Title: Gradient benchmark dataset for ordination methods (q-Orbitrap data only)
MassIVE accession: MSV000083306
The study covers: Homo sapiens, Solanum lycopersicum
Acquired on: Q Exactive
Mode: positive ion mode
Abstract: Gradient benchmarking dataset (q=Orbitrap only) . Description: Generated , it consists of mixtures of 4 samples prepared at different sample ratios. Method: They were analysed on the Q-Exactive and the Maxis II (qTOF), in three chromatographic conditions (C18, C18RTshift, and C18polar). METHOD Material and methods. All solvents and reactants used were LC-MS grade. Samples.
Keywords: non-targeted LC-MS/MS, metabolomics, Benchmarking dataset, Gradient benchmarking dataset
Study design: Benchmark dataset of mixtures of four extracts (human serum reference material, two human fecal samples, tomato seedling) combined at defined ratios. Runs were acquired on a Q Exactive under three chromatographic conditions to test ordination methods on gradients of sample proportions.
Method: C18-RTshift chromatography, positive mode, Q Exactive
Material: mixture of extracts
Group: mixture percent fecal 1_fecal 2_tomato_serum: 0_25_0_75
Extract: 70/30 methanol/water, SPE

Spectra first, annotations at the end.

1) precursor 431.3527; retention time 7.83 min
81.0701/6 "C6H9+"
95.0856/8 "C7H11+"
111.0440/6 "C6H7O2+"
123.0804/5 "C8H11O+"
135.0804/12 "C9H11O+"
151.0754/100 "C9H11O2+"
159.0805/5 "C11H11O+"
177.0910/83 "C11H13O2+"
189.0910/10 "C12H13O2+"
191.1066/60 "C12H15O2+"
203.1068/5 "C13H15O2+"
205.1224/61 "C13H17O2+"
217.1231/5 "C14H17O2+"
219.1384/5 "C14H19O2+"
311.2938/7 "C20H39O2+"
312.2983/6
413.3422/6 "C28H45O2+ loss of H2O"
431.3508/16 "C28H47O3+ precursor"
2) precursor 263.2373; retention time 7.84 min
79.0544/17 "C6H7+"
81.0700/78 "C6H9+"
83.0857/20 "C6H11+"
91.0543/16 "C7H7+"
93.0700/22 "C7H9+"
95.0856/66 "C7H11+"
107.0856/14 "C8H11+"
109.1013/45 "C8H13+"
119.0854/15 "C9H11+"
121.1012/25 "C9H13+"
123.1168/21 "C9H15+"
133.1012/21 "C10H13+"
147.1167/16 "C11H15+"
161.1324/13 "C12H17+"
163.1482/13 "C12H19+"
175.1483/13 "C13H19+ loss of C5H12O"
245.2263/50 "C18H29+ loss of H2O"
263.2369/100 "C18H31O+ precursor"
3) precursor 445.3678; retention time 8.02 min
81.0701/10 "C6H9+"
83.0857/4
91.0575/3
93.0699/5 "C7H9+"
95.0854/7 "C7H11+"
107.0856/4 "C8H11+"
109.1013/6 "C8H13+"
111.0804/4
121.1010/4 "C9H13+"
123.1166/4
137.0963/6 "C9H13O+"
137.1325/3
149.0961/54 "C10H13O+"
165.0910/100 "C10H13O2+"
205.1226/5 "C13H17O2+"
293.2831/5 "C20H37O+"
427.3580/3
445.3728/8 "C29H49O3+ precursor"
4) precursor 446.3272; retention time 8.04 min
73.0469/6
81.0699/7 "C6H9+"
91.0574/11
95.0855/5 "C7H11+"
109.1014/5 "C8H13+"
119.0490/14 "C8H7O+"
123.0442/16 "C7H7O2+"
136.0757/100 "C8H10NO+"
137.0963/5 "C9H13O+"
147.0439/10 "C9H7O2+"
149.0961/17 "C10H13O+"
150.0996/7
165.0547/47 "C9H9O3+"
165.0910/57 "C10H13O2+"
166.0944/24
167.0551/6
182.0812/73 "C9H12NO3+"
360.0275/12
5) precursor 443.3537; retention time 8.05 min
81.0702/11 "C6H9+"
83.0854/4 "C6H11+"
95.0855/11 "C7H11+"
107.0854/5 "C8H11+"
109.1012/9 "C8H13+"
119.0855/3
121.1013/4
133.1017/3
135.0802/5 "C9H11O+"
135.1165/4
137.0960/7 "C9H13O+"
147.1175/4
149.0961/9 "C10H13O+"
151.0751/6 "C9H11O2+"
165.0911/100 "C10H13O2+"
189.1276/3
205.1214/7 "C13H17O2+"
425.3397/9
6) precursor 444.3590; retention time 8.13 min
81.0700/4
91.0576/10
95.0854/5 "C7H11+"
109.1014/4 "C8H13+"
137.0962/4 "C9H13O+"
149.0962/4 "C10H13O+"
151.0752/4
164.0833/8
165.0910/70 "C10H13O2+"
166.0989/15 "C10H14O2+•"
167.0560/4
177.0908/6 "C11H13O2+"
178.0985/12
203.1066/100 "C13H15O2+"
359.0293/7
411.3246/5
426.3491/9 "C27H44N3O+ loss of H2O"
444.3588/24 "C27H46N3O2+ precursor"
7) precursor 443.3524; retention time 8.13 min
81.0701/15 "C6H9+"
93.0698/5 "C7H9+"
95.0855/17 "C7H11+"
109.1012/11 "C8H13+"
121.1007/5 "C9H13+"
123.0801/5 "C8H11O+"
137.0967/5 "C9H13O+"
149.0960/16 "C10H13O+"
151.0754/10 "C9H11O2+"
165.0910/100 "C10H13O2+"
177.0913/7 "C11H13O2+"
179.0702/30 "C10H11O3+"
189.0911/6 "C12H13O2+"
203.1065/14 "C13H15O2+"
205.1214/6
229.1221/6 "C15H17O2+"
425.3416/13 "C29H45O2+ loss of H2O"
443.3537/9 "C29H47O3+ precursor"
8) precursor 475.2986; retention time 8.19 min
81.0704/6 "C6H9+"
93.0699/6 "C7H9+"
95.0856/7 "C7H11+"
121.1017/6 "C9H13+"
179.8442/5
230.7821/5
251.0468/100 "C12H12O4P+"
289.0626/5
307.1096/44 "C16H20O4P+"
341.3052/6
363.1722/67 "C20H28O4P+"
419.2379/7
439.3529/6
457.6802/5
9) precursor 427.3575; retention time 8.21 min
81.0701/7 "C6H9+"
83.0857/4
95.0852/8 "C7H11+"
97.1013/3
109.1012/5 "C8H13+"
119.0856/2
123.1170/2
137.0962/6 "C9H13O+"
149.0963/16 "C10H13O+"
151.0757/2
165.0910/100 "C10H13O2+"
177.0908/3
189.0912/2
191.1062/9 "C12H15O2+"
203.1069/10 "C13H15O2+"
205.1226/11 "C13H17O2+"
217.1228/2
427.3581/13 "C29H47O2+ precursor"
10) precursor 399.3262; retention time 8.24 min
81.0700/18 "C6H9+"
93.0700/11 "C7H9+"
95.0856/18 "C7H11+"
105.0698/10 "C8H9+"
107.0856/11 "C8H11+"
109.1012/15 "C8H13+"
133.1011/11 "C10H13+"
135.0804/64 "C9H11O+"
149.0962/10 "C10H13O+"
161.0959/36 "C11H13O+"
161.1324/11 "C12H17+"
173.0963/9 "C12H13O+"
175.1120/34 "C12H15O+"
189.1278/25 "C13H17O+"
189.1633/9 "C14H21+"
245.2265/16 "C18H29+"
381.3147/38 "C27H41O+ loss of H2O"
399.3254/100 "C27H43O2+ precursor"
11) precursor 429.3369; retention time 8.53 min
81.0701/24 "C6H9+"
83.0856/17 "C6H11+"
93.0698/9 "C7H9+"
95.0857/31 "C7H11+"
97.0649/16 "C6H9O+"
97.1011/9 "C7H13+"
107.0854/19 "C8H11+"
109.1011/22 "C8H13+"
121.1012/9 "C9H13+"
125.0964/10 "C8H13O+"
149.0958/12 "C10H13O+"
149.1328/10 "C11H17+"
151.0754/80 "C9H11O2+"
165.0905/22 "C10H13O2+"
177.0905/12 "C11H13O2+"
191.1066/45 "C12H15O2+"
279.2683/100 "C19H35O+"
429.3356/27 "C28H45O3+ precursor"
12) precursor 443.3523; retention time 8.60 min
79.0545/10 "C6H7+"
81.0701/62 "C6H9+"
83.0857/35 "C6H11+"
93.0702/16 "C7H9+"
95.0856/56 "C7H11+"
97.1012/24 "C7H13+"
107.0856/18 "C8H11+"
109.1012/35 "C8H13+"
111.1169/12 "C8H15+"
119.0856/13 "C9H11+"
121.1012/17 "C9H13+"
123.1170/22 "C9H15+"
133.1009/12 "C10H13+"
137.0963/9 "C9H13O+"
139.0753/42 "C8H11O2+"
149.0962/32 "C10H13O+"
149.1325/10 "C11H17+"
165.0910/100 "C10H13O2+"
13) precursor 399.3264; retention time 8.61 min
81.0700/23 "C6H9+"
93.0697/14 "C7H9+"
95.0855/22 "C7H11+"
97.0649/9 "C6H9O+"
105.0699/9 "C8H9+"
107.0856/17 "C8H11+"
109.1011/23 "C8H13+"
119.0855/14 "C9H11+"
121.1012/13 "C9H13+"
123.1165/9 "C9H15+"
133.1012/17 "C10H13+"
135.1168/10 "C10H15+"
161.0960/12 "C11H13O+"
161.1328/24 "C12H17+"
163.1485/9 "C12H19+"
245.2271/13 "C18H29+"
381.3158/24 "C27H41O+ loss of H2O"
399.3258/100 "C27H43O2+ precursor"
14) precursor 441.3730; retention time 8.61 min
81.0700/16 "C6H9+"
93.0700/15 "C7H9+"
95.0857/24 "C7H11+"
105.0697/10 "C8H9+"
107.0857/14 "C8H11+"
109.1013/21 "C8H13+"
119.0856/14 "C9H11+"
121.1012/15 "C9H13+"
123.1166/9 "C9H15+"
133.1012/15 "C10H13+"
135.1167/9 "C10H15+"
145.1013/10 "C11H13+"
147.1164/11 "C11H15+"
149.0961/100 "C10H13O+"
159.1159/9
165.0916/16 "C10H13O2+"
187.1475/9 "C14H19+"
423.3636/13 "C30H47O+ loss of H2O"
15) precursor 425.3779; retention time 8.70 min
79.0543/12 "C6H7+"
81.0701/100 "C6H9+"
93.0700/15 "C7H9+"
95.0856/37 "C7H11+"
99.0805/31 "C6H11O+"
105.0699/12 "C8H9+"
107.0492/18 "C7H7O+"
107.0854/25 "C8H11+"
109.1012/74 "C8H13+"
121.1013/13 "C9H13+"
133.1011/19 "C10H13+"
135.1169/17 "C10H15+"
137.0961/12 "C9H13O+"
137.1327/12 "C10H17+"
147.1168/15 "C11H15+"
155.1069/13
165.0910/31
267.1742/22
16) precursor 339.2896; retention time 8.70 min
71.0860/10 "C5H11+"
79.0544/16 "C6H7+"
81.0702/36 "C6H9+"
83.0857/42 "C6H11+"
85.1017/8 "C6H13+"
93.0700/22 "C7H9+"
95.0857/50 "C7H11+"
97.1011/31 "C7H13+"
107.0853/11 "C8H11+"
109.1013/24 "C8H13+"
111.1170/7 "C8H15+"
121.1011/24 "C9H13+"
123.1169/8 "C9H15+"
135.1169/19 "C10H15+"
149.1328/7 "C11H17+"
247.2430/9 "C18H31+ loss of C3H8O3"
265.2534/12 "C18H33O+ loss of C3H6O2"
339.2894/100 "C21H39O3+ precursor"
17) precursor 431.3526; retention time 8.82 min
81.0699/9 "C6H9+"
83.0859/10 "C6H11+"
95.0856/11 "C7H11+"
97.1012/9 "C7H13+"
109.1012/8 "C8H13+"
135.0805/7 "C9H11O+"
149.0961/10 "C10H13O+"
151.0756/53 "C9H11O2+"
163.1116/9 "C11H15O+"
165.0912/100 "C10H13O2+"
167.0704/6 "C9H11O3+"
175.1122/5 "C12H15O+"
177.0911/24 "C11H13O2+"
189.0903/6 "C12H13O2+"
191.1068/19 "C12H15O2+"
203.1062/6 "C13H15O2+"
205.1224/20 "C13H17O2+"
413.3432/10
18) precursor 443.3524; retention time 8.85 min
81.0700/30 "C6H9+"
83.0855/8 "C6H11+"
93.0698/12 "C7H9+"
95.0854/26 "C7H11+"
107.0855/9 "C8H11+"
109.1010/17 "C8H13+"
119.0853/9 "C9H11+"
121.1009/12 "C9H13+"
123.1170/10 "C9H15+"
135.1165/10 "C10H15+"
137.0960/8 "C9H13O+"
147.1167/7 "C11H15+"
149.0962/33 "C10H13O+"
149.1329/7 "C11H17+"
165.0910/100 "C10H13O2+"
189.1275/7 "C13H17O+"
205.1217/8 "C13H17O2+"
425.3798/7
19) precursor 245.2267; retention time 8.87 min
79.0545/11 "C6H7+"
81.0701/22 "C6H9+"
91.0542/21 "C7H7+"
93.0699/19 "C7H9+"
95.0855/28 "C7H11+"
105.0699/28 "C8H9+"
107.0856/18 "C8H11+"
109.1012/15 "C8H13+"
119.0855/29 "C9H11+"
121.1012/21 "C9H13+"
133.1012/33 "C10H13+"
135.1167/14 "C10H15+"
147.1168/31 "C11H15+ loss of C7H14"
149.1324/15 "C11H17+ loss of C7H12"
161.1325/27 "C12H17+ loss of C6H12"
163.1480/13 "C12H19+ loss of C6H10"
175.1481/20 "C13H19+ loss of C5H10"
245.2264/100 "C18H29+ precursor"
20) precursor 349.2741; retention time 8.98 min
71.0858/2
81.0700/3
95.0856/4 "C7H11+"
109.0648/11 "C7H9O+"
123.0804/16 "C8H11O+"
179.1430/100 "C12H19O+"
193.1584/3
331.2633/4
349.2738/69 "C22H37O3+ precursor"

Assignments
1 (431.3527): Ion formula C28H47O3+; adduct and structure open. Estimated probability 1.00.
2 (263.2373): Ion formula C18H31O+; adduct and structure open. Class: Fatty Acyls.
3 (445.3678): Ion formula C29H49O3+; adduct and structure open. Class: Prenol lipids. Estimated probability 1.00.
4 (446.3272): Ion formula C27H44NO4+; adduct and structure open. Class: Carboxylic acids and derivatives.
5 (443.3537): Ion formula C29H47O3+; adduct and structure open.
Ranked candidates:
13'-carboxy-alpha-tocopherol, Cc1c(C)c2c(c(C)c1O)CCC(C)(CCCC(C)CCCC(C)CCCC(C)C(=O)O)O2 as [M+H-H2O]+, p=7%
CC(C=O)=CCCC(C)CCCC(C)CCCC1(C)CCc2c(C)c(O)c(C)c(C)c2O1 as [M+H]+ (in silico), p=3%
other, p=90%
6 (444.3590): Precursor ion composition C27H46N3O2+; no structure assigned.
7 (443.3524): Ion formula C29H47O3+; adduct and structure open. Class: Prenol lipids.
8 (475.2986): Likely formula C28H43O4P ([M+H]+, ion C28H44O4P+). Class: Organic phosphoric acids and derivatives.
Ranked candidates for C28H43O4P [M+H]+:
bis(2,4-ditert-butylphenyl) hydrogen phosphate, CC(C)(C)c1ccc(OP(=O)(O)Oc2ccc(C(C)(C)C)cc2C(C)(C)C)c(C(C)(C)C)c1, p=34%
other, p=66%
9 (427.3575): Ion formula C29H47O2+; adduct and structure open. Class: Prenol lipids. Estimated probability 0.98.
10 (399.3262): Ion formula C27H43O2+; adduct and structure open.
11 (429.3369): Ion formula C28H45O3+; adduct and structure open.
12 (443.3523): Ion formula C29H47O3+; adduct and structure open.
13 (399.3264): Ion formula C27H43O2+; adduct and structure open. Estimated probability 0.99.
14 (441.3730): Likely formula C30H48O2 ([M+H]+, ion C30H49O2+). Class: Prenol lipids.
Ranked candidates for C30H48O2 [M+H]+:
allobetulone, CC1(C)CCC23CCC4(C)C(CCC5C6(C)CCC(=O)C(C)(C)C6CCC54C)C2C1OC3, p=8%
Canophyllal, CC1C(=O)CCC2C1(C)CCC1C2(C)CCC2(C)C3CC(C)(C)CCC3(C=O)CCC12C, p=6%
other, p=86%
15 (425.3779): Ion formula C30H49O+; adduct and structure open. Estimated probability 0.99.
16 (339.2896): Likely formula C21H40O4 ([M+H-H2O]+, ion C21H39O3+). Class: Glycerolipids. Estimated probability 0.95.
17 (431.3526): Ion formula C28H47O3+; adduct and structure open. Class: Prenol lipids. Estimated probability 0.99.
18 (443.3524): Ion formula C29H47O3+; adduct and structure open.
19 (245.2267): Ion formula C18H29+; adduct and structure open. Estimated probability 1.00.
20 (349.2741): Ion formula C22H37O3+; adduct and structure open. Class: Fatty Acyls.
